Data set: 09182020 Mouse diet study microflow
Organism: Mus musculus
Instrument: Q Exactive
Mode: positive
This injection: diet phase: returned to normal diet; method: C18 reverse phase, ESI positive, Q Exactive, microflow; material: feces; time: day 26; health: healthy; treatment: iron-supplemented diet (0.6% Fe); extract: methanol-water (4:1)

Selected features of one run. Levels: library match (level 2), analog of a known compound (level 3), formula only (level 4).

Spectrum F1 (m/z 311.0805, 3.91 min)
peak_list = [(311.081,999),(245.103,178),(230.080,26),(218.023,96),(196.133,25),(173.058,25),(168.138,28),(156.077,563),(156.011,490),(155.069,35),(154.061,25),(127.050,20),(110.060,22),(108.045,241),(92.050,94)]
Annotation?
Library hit: Sulfadimethoxine; C12H14N4O4S; [M+H]+; COc1cc(NS(=O)(=O)c2ccc(N)cc2)nc(OC)n1. Belongs to Benzenoids / Benzene and substituted derivatives.
Peak assignments: 311.081 C12H15N4O4S+ precursor; 245.103 C12H13N4O2+ (loss of H2O2S); 218.023 C6H8N3O4S+ (loss of C6H7N); 156.077 C6H10N3O2+ (loss of C6H5NO2S); 156.011 C6H6NO2S+ (loss of C6H9N3O2); 154.061 C6H8N3O2+ (loss of C6H7NO2S); 127.050 C5H7N2O2+ (loss of C7H8N2O2S); 110.060 C6H8NO+; 108.045 C6H6NO+; 92.050 C6H6N+

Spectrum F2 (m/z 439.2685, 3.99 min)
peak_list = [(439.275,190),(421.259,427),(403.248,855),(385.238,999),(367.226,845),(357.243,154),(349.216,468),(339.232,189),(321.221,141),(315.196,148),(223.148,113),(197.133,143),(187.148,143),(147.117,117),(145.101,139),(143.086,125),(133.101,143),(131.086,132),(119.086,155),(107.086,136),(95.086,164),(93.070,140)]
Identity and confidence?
C24H39O7+; most likely C24H38O7 as [M+H]+. No structure assigned. Class: Steroids and steroid derivatives. (p = 0.95).
Peak assignments: 439.275 C24H39O7+ precursor; 421.259 C24H37O6+ (loss of H2O); 403.248 C24H35O5+ (loss of 2 H2O); 385.238 C24H33O4+ (loss of 3 H2O); 357.243 C23H33O3+ (loss of CH6O4); 339.232 C23H31O2+ (loss of CH8O5); 321.221 C23H29O+ (loss of CH10O6); 223.148 C17H19+; 197.133 C15H17+; 187.148 C14H19+; 147.117 C11H15+; 145.101 C11H13+; 143.086 C11H11+; 131.086 C10H11+; 119.086 C9H11+; 107.086 C8H11+; 95.086 C7H11+; 93.070 C7H9+

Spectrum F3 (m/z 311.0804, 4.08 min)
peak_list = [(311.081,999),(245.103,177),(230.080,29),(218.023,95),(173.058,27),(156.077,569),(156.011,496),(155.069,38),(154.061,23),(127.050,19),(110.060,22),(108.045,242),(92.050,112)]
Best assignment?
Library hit: Sulfadimethoxine; C12H14N4O4S; [M+H]+; COc1cc(NS(=O)(=O)c2ccc(N)cc2)nc(OC)n1. Class: Benzenoids / Benzene and substituted derivatives.
Peak assignments: 311.081 C12H15N4O4S+ precursor; 245.103 C12H13N4O2+ (loss of H2O2S); 218.023 C6H8N3O4S+ (loss of C6H7N); 156.077 C6H10N3O2+ (loss of C6H5NO2S); 156.011 C6H6NO2S+ (loss of C6H9N3O2); 154.061 C6H8N3O2+ (loss of C6H7NO2S); 127.050 C5H7N2O2+ (loss of C7H8N2O2S); 110.060 C6H8NO+; 108.045 C6H6NO+; 92.050 C6H6N+

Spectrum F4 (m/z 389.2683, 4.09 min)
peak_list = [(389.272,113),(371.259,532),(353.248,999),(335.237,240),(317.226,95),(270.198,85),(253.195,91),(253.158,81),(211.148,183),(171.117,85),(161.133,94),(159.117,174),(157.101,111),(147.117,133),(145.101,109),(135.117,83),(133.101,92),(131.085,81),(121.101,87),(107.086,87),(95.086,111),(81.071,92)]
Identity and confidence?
The ion is C24H37O4+. Class: Steroids and steroid derivatives. (p = 1.00).
Peak assignments: 389.272 C24H37O4+ precursor; 371.259 C24H35O3+ (loss of H2O); 353.248 C24H33O2+ (loss of 2 H2O); 335.237 C24H31O+ (loss of 3 H2O); 253.195 C19H25+ (loss of C5H12O4); 211.148 C16H19+ (loss of C8H18O4); 171.117 C13H15+; 161.133 C12H17+; 159.117 C12H15+; 157.101 C12H13+; 147.117 C11H15+; 145.101 C11H13+; 131.085 C10H11+; 107.086 C8H11+; 95.086 C7H11+; 81.071 C6H9+

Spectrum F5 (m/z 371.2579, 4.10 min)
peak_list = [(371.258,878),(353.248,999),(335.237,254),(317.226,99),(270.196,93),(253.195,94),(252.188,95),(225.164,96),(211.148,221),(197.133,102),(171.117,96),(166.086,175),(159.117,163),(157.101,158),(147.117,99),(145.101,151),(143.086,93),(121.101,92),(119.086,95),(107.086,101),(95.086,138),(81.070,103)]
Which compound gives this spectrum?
The ion is C24H35O3+. Class: Steroids and steroid derivatives. (p = 1.00).
Peak assignments: 371.258 C24H35O3+ precursor; 353.248 C24H33O2+ (loss of H2O); 317.226 C24H29+ (loss of 3 H2O); 253.195 C19H25+ (loss of C5H10O3); 225.164 C17H21+ (loss of C7H14O3); 211.148 C16H19+ (loss of C8H16O3); 197.133 C15H17+ (loss of C9H18O3); 171.117 C13H15+; 159.117 C12H15+; 157.101 C12H13+; 147.117 C11H15+; 145.101 C11H13+; 143.086 C11H11+; 119.086 C9H11+; 107.086 C8H11+; 95.086 C7H11+; 81.070 C6H9+

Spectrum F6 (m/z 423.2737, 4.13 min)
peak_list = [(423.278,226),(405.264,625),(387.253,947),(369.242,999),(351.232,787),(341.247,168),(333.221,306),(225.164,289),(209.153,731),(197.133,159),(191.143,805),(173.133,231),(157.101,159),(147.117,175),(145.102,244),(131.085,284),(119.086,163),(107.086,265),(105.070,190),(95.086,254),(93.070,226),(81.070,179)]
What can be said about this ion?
C24H39O6+; most likely C24H38O6 as [M+H]+. No structure assigned. (p = 0.73).
Peak assignments: 423.278 C24H39O6+ precursor; 405.264 C24H37O5+ (loss of H2O); 387.253 C24H35O4+ (loss of 2 H2O); 369.242 C24H33O3+ (loss of 3 H2O); 351.232 C24H31O2+ (loss of H8O4); 341.247 C23H33O2+ (loss of CH6O4); 225.164 C17H21+ (loss of C7H18O6); 209.153 C13H21O2+; 197.133 C15H17+; 191.143 C13H19O+; 173.133 C13H17+; 157.101 C12H13+; 147.117 C11H15+; 145.102 C11H13+; 131.085 C10H11+; 119.086 C9H11+; 107.086 C8H11+; 105.070 C8H9+; 95.086 C7H11+; 93.070 C7H9+; 81.070 C6H9+
Structure candidates for C24H38O6 [M+H]+, most likely first: CC(CCC(=O)O)C1CCC2C3C(O)CC4CC(O)CCC4(C)C3C(=O)C(O)C12C: 0.15; CC(CCC(=O)O)C1CCC2C3C(=O)C(O)C4CC(O)CCC4(C)C3CC(O)C12C: 0.05; none of these: 0.80

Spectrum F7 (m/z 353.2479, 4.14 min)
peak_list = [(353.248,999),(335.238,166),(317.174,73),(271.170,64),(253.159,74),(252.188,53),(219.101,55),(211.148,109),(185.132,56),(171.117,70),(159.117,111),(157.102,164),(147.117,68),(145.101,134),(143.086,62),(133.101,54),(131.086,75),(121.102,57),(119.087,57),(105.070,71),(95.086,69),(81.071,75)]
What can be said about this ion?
Best ion formula, uncertain: C24H33O2+. May be an in-source fragment. (p = 0.56).
Peak assignments: 353.248 C24H33O2+ precursor; 335.238 C24H31O+ (loss of H2O); 271.170 C18H23O2+ (loss of C6H10); 253.159 C18H21O+ (loss of C6H12O); 252.188 C19H24+•; 211.148 C16H19+ (loss of C8H14O2); 185.132 C14H17+ (loss of C10H16O2); 171.117 C13H15+ (loss of C11H18O2); 159.117 C12H15+ (loss of C12H18O2); 157.102 C12H13+ (loss of C12H20O2); 147.117 C11H15+; 145.101 C11H13+; 143.086 C11H11+; 131.086 C10H11+; 119.087 C9H11+; 105.070 C8H9+; 95.086 C7H11+; 81.071 C6H9+

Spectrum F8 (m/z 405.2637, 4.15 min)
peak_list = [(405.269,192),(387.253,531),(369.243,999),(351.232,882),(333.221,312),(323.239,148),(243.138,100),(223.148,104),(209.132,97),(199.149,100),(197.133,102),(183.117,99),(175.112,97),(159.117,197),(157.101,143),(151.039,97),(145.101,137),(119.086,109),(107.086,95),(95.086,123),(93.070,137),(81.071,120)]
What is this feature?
The ion is C24H37O5+. Class: Steroids and steroid derivatives. (p = 1.00).
Peak assignments: 405.269 C24H37O5+ precursor; 387.253 C24H35O4+ (loss of H2O); 369.243 C24H33O3+ (loss of 2 H2O); 351.232 C24H31O2+ (loss of 3 H2O); 333.221 C24H29O+ (loss of H8O4); 323.239 C23H31O+ (loss of CH6O4); 243.138 C16H19O2+ (loss of C8H18O3); 199.149 C15H19+; 197.133 C15H17+; 183.117 C14H15+; 175.112 C12H15O+; 159.117 C12H15+; 157.101 C12H13+; 151.039 C8H7O3+; 145.101 C11H13+; 119.086 C9H11+; 107.086 C8H11+; 95.086 C7H11+; 93.070 C7H9+; 81.071 C6H9+

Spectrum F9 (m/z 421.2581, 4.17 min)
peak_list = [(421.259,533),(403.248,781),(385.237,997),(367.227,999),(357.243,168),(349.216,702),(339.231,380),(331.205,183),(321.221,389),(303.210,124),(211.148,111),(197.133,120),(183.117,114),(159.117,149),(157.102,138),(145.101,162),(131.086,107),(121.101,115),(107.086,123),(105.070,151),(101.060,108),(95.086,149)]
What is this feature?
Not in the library, but it fragments like 3a-7,12-diketo-cholanic-acid (CC(CCC(=O)O)C1CCC2C3C(=O)CC4CC(O)CCC4(C)C3CC(=O)C12C) offset by +15.9949 = +O. (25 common, 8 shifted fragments) Ion C24H37O6+, neutral C24H36O6. Reads as an extra oxygen (hydroxylated or oxidized form). Treat the relationship as a lead only.
Peak assignments: 421.259 C24H37O6+ precursor; 403.248 C24H35O5+ (loss of H2O); 385.237 C24H33O4+ (loss of 2 H2O); 367.227 C24H31O3+ (loss of 3 H2O); 357.243 C23H33O3+ (loss of CH2O2 + H2O); 349.216 C24H29O2+ (loss of H8O4); 321.221 C23H29O+ (loss of CH8O5); 211.148 C16H19+; 197.133 C15H17+; 183.117 C14H15+; 159.117 C12H15+; 157.102 C12H13+; 145.101 C11H13+; 131.086 C10H11+; 107.086 C8H11+; 105.070 C8H9+; 95.086 C7H11+

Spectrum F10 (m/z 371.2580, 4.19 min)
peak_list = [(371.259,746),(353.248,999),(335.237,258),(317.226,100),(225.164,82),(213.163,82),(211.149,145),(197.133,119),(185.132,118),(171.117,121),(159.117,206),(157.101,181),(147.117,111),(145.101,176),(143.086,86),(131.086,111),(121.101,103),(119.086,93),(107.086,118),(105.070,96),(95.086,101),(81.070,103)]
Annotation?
The ion is C24H35O3+. Class: Steroids and steroid derivatives. (p = 1.00).
Peak assignments: 371.259 C24H35O3+ precursor; 353.248 C24H33O2+ (loss of H2O); 335.237 C24H31O+ (loss of 2 H2O); 317.226 C24H29+ (loss of 3 H2O); 225.164 C17H21+ (loss of C7H14O3); 211.149 C16H19+ (loss of C8H16O3); 197.133 C15H17+ (loss of C9H18O3); 185.132 C14H17+ (loss of C10H18O3); 171.117 C13H15+; 159.117 C12H15+; 157.101 C12H13+; 147.117 C11H15+; 145.101 C11H13+; 143.086 C11H11+; 131.086 C10H11+; 119.086 C9H11+; 107.086 C8H11+; 105.070 C8H9+; 95.086 C7H11+; 81.070 C6H9+

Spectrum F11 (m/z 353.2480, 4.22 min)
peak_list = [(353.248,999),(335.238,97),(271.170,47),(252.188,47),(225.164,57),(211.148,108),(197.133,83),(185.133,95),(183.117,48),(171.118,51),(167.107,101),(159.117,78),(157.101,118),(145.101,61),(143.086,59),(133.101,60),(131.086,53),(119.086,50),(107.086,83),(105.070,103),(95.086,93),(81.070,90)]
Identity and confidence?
Best ion formula, uncertain: C24H33O2+. May be an in-source fragment. (p = 0.78).
Peak assignments: 353.248 C24H33O2+ precursor; 335.238 C24H31O+ (loss of H2O); 271.170 C18H23O2+ (loss of C6H10); 252.188 C19H24+•; 225.164 C17H21+ (loss of C7H12O2); 211.148 C16H19+ (loss of C8H14O2); 197.133 C15H17+ (loss of C9H16O2); 185.133 C14H17+ (loss of C10H16O2); 183.117 C14H15+ (loss of C10H18O2); 171.118 C13H15+ (loss of C11H18O2); 167.107 C10H15O2+ (loss of C14H18); 159.117 C12H15+ (loss of C12H18O2); 157.101 C12H13+ (loss of C12H20O2); 145.101 C11H13+; 143.086 C11H11+; 131.086 C10H11+; 119.086 C9H11+; 107.086 C8H11+; 105.070 C8H9+; 95.086 C7H11+; 81.070 C6H9+

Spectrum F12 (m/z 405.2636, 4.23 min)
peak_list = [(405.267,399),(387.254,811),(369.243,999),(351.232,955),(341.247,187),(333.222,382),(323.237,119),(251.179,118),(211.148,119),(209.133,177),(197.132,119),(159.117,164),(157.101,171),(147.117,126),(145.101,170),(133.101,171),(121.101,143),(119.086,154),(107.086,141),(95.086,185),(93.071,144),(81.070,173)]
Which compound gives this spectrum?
The ion is C24H37O5+. Class: Steroids and steroid derivatives. (p = 1.00).
Peak assignments: 405.267 C24H37O5+ precursor; 387.254 C24H35O4+ (loss of H2O); 369.243 C24H33O3+ (loss of 2 H2O); 351.232 C24H31O2+ (loss of 3 H2O); 333.222 C24H29O+ (loss of H8O4); 323.237 C23H31O+ (loss of CH6O4); 211.148 C16H19+ (loss of C8H18O5); 209.133 C16H17+ (loss of C8H20O5); 197.132 C15H17+; 159.117 C12H15+; 157.101 C12H13+; 147.117 C11H15+; 145.101 C11H13+; 119.086 C9H11+; 107.086 C8H11+; 95.086 C7H11+; 93.071 C7H9+; 81.070 C6H9+

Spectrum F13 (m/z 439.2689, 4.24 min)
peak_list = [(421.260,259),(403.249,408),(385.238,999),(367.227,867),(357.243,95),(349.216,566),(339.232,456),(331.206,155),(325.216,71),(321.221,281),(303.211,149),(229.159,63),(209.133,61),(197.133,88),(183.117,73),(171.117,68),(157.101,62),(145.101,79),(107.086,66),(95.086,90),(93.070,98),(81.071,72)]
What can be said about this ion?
C24H39O7+; most likely C24H38O7 as [M+H]+. No structure assigned. Class: Steroids and steroid derivatives. (p = 0.97).
Peak assignments: 421.260 C24H37O6+ (loss of H2O); 403.249 C24H35O5+ (loss of 2 H2O); 385.238 C24H33O4+ (loss of 3 H2O); 367.227 C24H31O3+ (loss of H8O4); 357.243 C23H33O3+ (loss of CH6O4); 349.216 C24H29O2+ (loss of H10O5); 339.232 C23H31O2+ (loss of CH8O5); 325.216 C22H29O2+ (loss of C2H10O5); 303.211 C23H27+ (loss of CH12O7); 229.159 C16H21O+; 209.133 C16H17+; 197.133 C15H17+; 183.117 C14H15+; 171.117 C13H15+; 157.101 C12H13+; 145.101 C11H13+; 107.086 C8H11+; 95.086 C7H11+; 93.070 C7H9+; 81.071 C6H9+

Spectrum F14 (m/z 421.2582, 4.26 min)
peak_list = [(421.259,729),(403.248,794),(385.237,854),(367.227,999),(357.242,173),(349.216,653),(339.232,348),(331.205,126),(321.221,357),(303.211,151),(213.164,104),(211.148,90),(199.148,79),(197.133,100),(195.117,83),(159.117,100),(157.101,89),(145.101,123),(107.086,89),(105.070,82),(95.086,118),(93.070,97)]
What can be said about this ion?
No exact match. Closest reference: 3a-7,12-diketo-cholanic-acid, CC(CCC(=O)O)C1CCC2C3C(=O)CC4CC(O)CCC4(C)C3CC(=O)C12C ([M+H]+ 405.2636), shifted by +15.9949 (+O). (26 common, 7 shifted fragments) Formula C24H36O6, [M+H]+. Most simply an extra oxygen (hydroxylated or oxidized form), position undetermined. The scaffold is a hypothesis. Co-elutes with F13, which gives this ion as a fragment: possibly formed in the source.
Peak assignments: 421.259 C24H37O6+ precursor; 403.248 C24H35O5+ (loss of H2O); 385.237 C24H33O4+ (loss of 2 H2O); 367.227 C24H31O3+ (loss of 3 H2O); 357.242 C23H33O3+ (loss of CH2O2 + H2O); 349.216 C24H29O2+ (loss of H8O4); 339.232 C23H31O2+ (loss of CH6O4); 211.148 C16H19+; 199.148 C15H19+; 197.133 C15H17+; 195.117 C15H15+; 159.117 C12H15+; 157.101 C12H13+; 145.101 C11H13+; 107.086 C8H11+; 105.070 C8H9+; 95.086 C7H11+; 93.070 C7H9+

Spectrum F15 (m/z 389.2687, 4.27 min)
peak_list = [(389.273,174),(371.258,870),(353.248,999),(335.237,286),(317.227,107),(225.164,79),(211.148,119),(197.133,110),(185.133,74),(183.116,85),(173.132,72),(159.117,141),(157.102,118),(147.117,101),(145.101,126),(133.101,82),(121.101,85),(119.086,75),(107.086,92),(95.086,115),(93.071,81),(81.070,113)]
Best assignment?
The ion is C24H37O4+. Class: Steroids and steroid derivatives. (p = 1.00).
Peak assignments: 389.273 C24H37O4+ precursor; 371.258 C24H35O3+ (loss of H2O); 353.248 C24H33O2+ (loss of 2 H2O); 335.237 C24H31O+ (loss of 3 H2O); 317.227 C24H29+ (loss of H8O4); 225.164 C17H21+ (loss of C7H16O4); 211.148 C16H19+ (loss of C8H18O4); 197.133 C15H17+ (loss of C9H20O4); 185.133 C14H17+; 183.116 C14H15+; 173.132 C13H17+; 159.117 C12H15+; 157.102 C12H13+; 147.117 C11H15+; 145.101 C11H13+; 119.086 C9H11+; 107.086 C8H11+; 95.086 C7H11+; 93.071 C7H9+; 81.070 C6H9+

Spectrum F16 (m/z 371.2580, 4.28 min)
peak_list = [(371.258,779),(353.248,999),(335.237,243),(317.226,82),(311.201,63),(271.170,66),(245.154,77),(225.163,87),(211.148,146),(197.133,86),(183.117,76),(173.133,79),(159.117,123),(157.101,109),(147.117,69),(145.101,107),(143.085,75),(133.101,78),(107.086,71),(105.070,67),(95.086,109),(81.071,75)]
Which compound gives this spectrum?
The ion is C24H35O3+. Class: Steroids and steroid derivatives. (p = 1.00).
Peak assignments: 371.258 C24H35O3+ precursor; 353.248 C24H33O2+ (loss of H2O); 335.237 C24H31O+ (loss of 2 H2O); 311.201 C21H27O2+ (loss of C3H8O); 271.170 C18H23O2+ (loss of C6H12O); 245.154 C16H21O2+ (loss of C8H14O); 225.163 C17H21+ (loss of C7H14O3); 211.148 C16H19+ (loss of C8H16O3); 197.133 C15H17+ (loss of C9H18O3); 183.117 C14H15+ (loss of C10H20O3); 173.133 C13H17+ (loss of C11H18O3); 159.117 C12H15+; 157.101 C12H13+; 147.117 C11H15+; 145.101 C11H13+; 143.085 C11H11+; 107.086 C8H11+; 105.070 C8H9+; 95.086 C7H11+; 81.071 C6H9+

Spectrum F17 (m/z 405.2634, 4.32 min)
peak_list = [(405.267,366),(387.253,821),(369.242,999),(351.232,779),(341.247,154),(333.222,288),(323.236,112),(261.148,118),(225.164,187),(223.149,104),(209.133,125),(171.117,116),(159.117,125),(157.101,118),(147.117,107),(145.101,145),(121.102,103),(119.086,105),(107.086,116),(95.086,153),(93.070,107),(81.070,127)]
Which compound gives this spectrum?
The ion is C24H37O5+. Class: Steroids and steroid derivatives. (p = 1.00).
Peak assignments: 405.267 C24H37O5+ precursor; 387.253 C24H35O4+ (loss of H2O); 369.242 C24H33O3+ (loss of 2 H2O); 351.232 C24H31O2+ (loss of 3 H2O); 333.222 C24H29O+ (loss of H8O4); 261.148 C16H21O3+ (loss of C8H16O2); 225.164 C17H21+ (loss of C7H16O5); 209.133 C16H17+ (loss of C8H20O5); 171.117 C13H15+; 159.117 C12H15+; 157.101 C12H13+; 147.117 C11H15+; 145.101 C11H13+; 119.086 C9H11+; 107.086 C8H11+; 95.086 C7H11+; 93.070 C7H9+; 81.070 C6H9+

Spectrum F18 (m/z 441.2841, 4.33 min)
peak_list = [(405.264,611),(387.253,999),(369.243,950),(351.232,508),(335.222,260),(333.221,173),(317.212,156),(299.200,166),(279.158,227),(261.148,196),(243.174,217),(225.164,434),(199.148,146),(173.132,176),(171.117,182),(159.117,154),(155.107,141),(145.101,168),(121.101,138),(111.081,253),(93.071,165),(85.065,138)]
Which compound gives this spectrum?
C24H41O7+; most likely C24H40O7 as [M+H]+. No structure assigned. Class: Steroids and steroid derivatives. (p = 0.95).
Peak assignments: 405.264 C24H37O5+ (loss of 2 H2O); 387.253 C24H35O4+ (loss of 3 H2O); 369.243 C24H33O3+ (loss of H8O4); 351.232 C24H31O2+ (loss of H10O5); 335.222 C20H31O4+ (loss of C4H10O3); 225.164 C17H21+; 199.148 C15H19+; 173.132 C13H17+; 171.117 C13H15+; 159.117 C12H15+; 155.107 C9H15O2+; 145.101 C11H13+; 111.081 C7H11O+; 93.071 C7H9+; 85.065 C5H9O+
Structure candidates for C24H40O7 [M+H]+, most likely first: CC(CCC(=O)O)C1CCC2C3C(O)CC4CC(O)CC(O)(O)C4(C)C3CC(O)C12C: 0.05; CC(CCC(=O)O)C1CCC2C3C(O)C(O)C4CC(O)C(O)CC4(C)C3CC(O)C12C (in silico): 0.05; CC(CCC(=O)O)C1CCC2C3C(CC(O)C12C)C1(C)CCC(O)(O)CC1CC3(O)O: 0.04; none of these: 0.86

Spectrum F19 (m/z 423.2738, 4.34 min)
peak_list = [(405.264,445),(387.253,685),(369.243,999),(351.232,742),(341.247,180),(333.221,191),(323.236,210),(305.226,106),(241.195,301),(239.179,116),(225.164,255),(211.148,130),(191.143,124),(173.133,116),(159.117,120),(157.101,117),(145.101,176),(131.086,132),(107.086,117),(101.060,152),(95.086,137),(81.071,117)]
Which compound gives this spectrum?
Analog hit: a known compound | CC(CCC(=O)O)C1CCC2C3C(=O)C(O)C4CC(O)CCC4(C)C3CCC12C | [M+H]+ | delta +15.9949 | +O. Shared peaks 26, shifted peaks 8. Ion C24H39O6+, neutral C24H38O6. Treat the relationship as a lead only.
Peak assignments: 405.264 C24H37O5+ (loss of H2O); 387.253 C24H35O4+ (loss of 2 H2O); 369.243 C24H33O3+ (loss of 3 H2O); 351.232 C24H31O2+ (loss of H8O4); 225.164 C17H21+ (loss of C7H18O6); 211.148 C16H19+; 173.133 C13H17+; 159.117 C12H15+; 157.101 C12H13+; 145.101 C11H13+; 131.086 C10H11+; 107.086 C8H11+; 95.086 C7H11+; 81.071 C6H9+

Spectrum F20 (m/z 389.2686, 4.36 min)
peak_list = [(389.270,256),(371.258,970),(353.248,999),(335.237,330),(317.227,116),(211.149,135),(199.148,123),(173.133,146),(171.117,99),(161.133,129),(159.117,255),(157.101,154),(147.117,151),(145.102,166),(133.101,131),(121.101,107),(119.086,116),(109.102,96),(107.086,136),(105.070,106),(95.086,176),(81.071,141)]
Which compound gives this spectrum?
The ion is C24H37O4+. Class: Steroids and steroid derivatives. (p = 1.00).
Peak assignments: 389.270 C24H37O4+ precursor; 371.258 C24H35O3+ (loss of H2O); 353.248 C24H33O2+ (loss of 2 H2O); 335.237 C24H31O+ (loss of 3 H2O); 317.227 C24H29+ (loss of H8O4); 211.149 C16H19+ (loss of C8H18O4); 199.148 C15H19+ (loss of C9H18O4); 173.133 C13H17+; 171.117 C13H15+; 161.133 C12H17+; 159.117 C12H15+; 157.101 C12H13+; 147.117 C11H15+; 145.102 C11H13+; 119.086 C9H11+; 109.102 C8H13+; 107.086 C8H11+; 105.070 C8H9+; 95.086 C7H11+; 81.071 C6H9+

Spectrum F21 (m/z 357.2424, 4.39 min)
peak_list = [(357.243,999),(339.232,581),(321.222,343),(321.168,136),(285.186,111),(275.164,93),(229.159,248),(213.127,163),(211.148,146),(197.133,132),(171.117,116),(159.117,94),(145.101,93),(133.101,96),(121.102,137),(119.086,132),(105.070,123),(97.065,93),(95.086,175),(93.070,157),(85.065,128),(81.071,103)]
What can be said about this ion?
The ion is C23H33O3+. (p = 0.99).
Peak assignments: 357.243 C23H33O3+ precursor; 339.232 C23H31O2+ (loss of H2O); 321.222 C23H29O+ (loss of 2 H2O); 285.186 C19H25O2+ (loss of C4H8O); 229.159 C16H21O+ (loss of C7H12O2); 213.127 C15H17O+ (loss of C8H16O2); 211.148 C16H19+ (loss of C7H14O3); 197.133 C15H17+ (loss of C8H16O3); 171.117 C13H15+ (loss of C10H18O3); 159.117 C12H15+ (loss of C11H18O3); 145.101 C11H13+; 119.086 C9H11+; 105.070 C8H9+; 97.065 C6H9O+; 95.086 C7H11+; 93.070 C7H9+; 85.065 C5H9O+; 81.071 C6H9+

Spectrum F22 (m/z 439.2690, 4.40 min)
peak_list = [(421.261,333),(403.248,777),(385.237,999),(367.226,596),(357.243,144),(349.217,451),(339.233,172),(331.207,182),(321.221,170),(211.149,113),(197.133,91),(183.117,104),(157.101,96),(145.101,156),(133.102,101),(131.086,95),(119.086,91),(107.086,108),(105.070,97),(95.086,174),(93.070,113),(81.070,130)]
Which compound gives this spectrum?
C24H39O7+; most likely C24H38O7 as [M+H]+. No structure assigned. Class: Steroids and steroid derivatives. (p = 0.97).
Peak assignments: 403.248 C24H35O5+ (loss of 2 H2O); 385.237 C24H33O4+ (loss of 3 H2O); 357.243 C23H33O3+ (loss of CH6O4); 349.217 C24H29O2+ (loss of H10O5); 339.233 C23H31O2+ (loss of CH8O5); 211.149 C16H19+; 197.133 C15H17+; 183.117 C14H15+; 157.101 C12H13+; 145.101 C11H13+; 131.086 C10H11+; 119.086 C9H11+; 107.086 C8H11+; 105.070 C8H9+; 95.086 C7H11+; 93.070 C7H9+; 81.070 C6H9+

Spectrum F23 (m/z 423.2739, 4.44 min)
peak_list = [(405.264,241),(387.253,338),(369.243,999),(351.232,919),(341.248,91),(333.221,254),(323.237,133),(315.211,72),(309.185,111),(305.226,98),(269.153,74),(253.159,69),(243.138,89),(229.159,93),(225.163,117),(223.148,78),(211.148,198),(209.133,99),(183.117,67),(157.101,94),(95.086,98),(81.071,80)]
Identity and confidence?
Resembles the [M+H]+ spectrum of a known compound (CCC(CO)OC(=O)CCC(C)C1CCC2C3C(=O)CC4CC(O)CCC4(C)C3CC(=O)C12C, m/z 477.3211); the precursor differs by -C4H6. 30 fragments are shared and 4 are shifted. Ion C24H39O6+, neutral C24H38O6. The scaffold is a hypothesis.
Peak assignments: 405.264 C24H37O5+ (loss of H2O); 387.253 C24H35O4+ (loss of 2 H2O); 369.243 C24H33O3+ (loss of 3 H2O); 351.232 C24H31O2+ (loss of H8O4); 341.248 C23H33O2+ (loss of CH6O4); 333.221 C24H29O+ (loss of H10O5); 305.226 C23H29+ (loss of CH10O6); 229.159 C16H21O+ (loss of C8H18O5); 223.148 C17H19+; 211.148 C16H19+; 209.133 C16H17+; 183.117 C14H15+; 157.101 C12H13+; 95.086 C7H11+

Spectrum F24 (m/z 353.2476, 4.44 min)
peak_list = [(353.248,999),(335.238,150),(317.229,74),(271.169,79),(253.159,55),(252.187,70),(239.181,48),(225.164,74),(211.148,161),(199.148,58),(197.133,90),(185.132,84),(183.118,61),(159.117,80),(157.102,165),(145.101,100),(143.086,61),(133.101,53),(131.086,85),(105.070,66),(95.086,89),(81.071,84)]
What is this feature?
The ion is C24H33O2+. Class: Steroids and steroid derivatives. (p = 0.99).
Peak assignments: 353.248 C24H33O2+ precursor; 335.238 C24H31O+ (loss of H2O); 253.159 C18H21O+ (loss of C6H12O); 252.187 C19H24+•; 239.181 C18H23+ (loss of C6H10O2); 225.164 C17H21+ (loss of C7H12O2); 211.148 C16H19+ (loss of C8H14O2); 199.148 C15H19+ (loss of C9H14O2); 197.133 C15H17+ (loss of C9H16O2); 185.132 C14H17+ (loss of C10H16O2); 183.118 C14H15+ (loss of C10H18O2); 159.117 C12H15+ (loss of C12H18O2); 157.102 C12H13+ (loss of C12H20O2); 145.101 C11H13+; 143.086 C11H11+; 131.086 C10H11+; 105.070 C8H9+; 95.086 C7H11+; 81.071 C6H9+

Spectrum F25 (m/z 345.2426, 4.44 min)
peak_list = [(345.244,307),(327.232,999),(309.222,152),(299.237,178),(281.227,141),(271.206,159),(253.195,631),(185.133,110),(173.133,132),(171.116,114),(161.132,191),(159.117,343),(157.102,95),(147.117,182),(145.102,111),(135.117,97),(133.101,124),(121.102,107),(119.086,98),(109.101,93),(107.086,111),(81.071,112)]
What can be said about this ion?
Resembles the [M+H-H2O]+ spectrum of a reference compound (CC1(C(=O)O)CCCC2(C)C1CCC13CC(CCC21)C1(CO)OC31, m/z 317.2111); the precursor differs by +C2H4. (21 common, 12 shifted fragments) Ion formula C22H33O3+. The link is tentative.
Peak assignments: 345.244 C22H33O3+ precursor; 327.232 C22H31O2+ (loss of H2O); 309.222 C22H29O+ (loss of 2 H2O); 299.237 C21H31O+ (loss of CH2O2); 281.227 C21H29+ (loss of CH2O2 + H2O); 271.206 C19H27O+ (loss of C3H6O2); 253.195 C19H25+ (loss of C3H8O3); 185.133 C14H17+ (loss of C8H16O3); 173.133 C13H17+ (loss of C9H16O3); 171.116 C13H15+ (loss of C9H18O3); 161.132 C12H17+ (loss of C10H16O3); 159.117 C12H15+ (loss of C10H18O3); 157.102 C12H13+ (loss of C10H20O3); 147.117 C11H15+ (loss of C11H18O3); 145.102 C11H13+; 119.086 C9H11+; 109.101 C8H13+; 107.086 C8H11+; 81.071 C6H9+
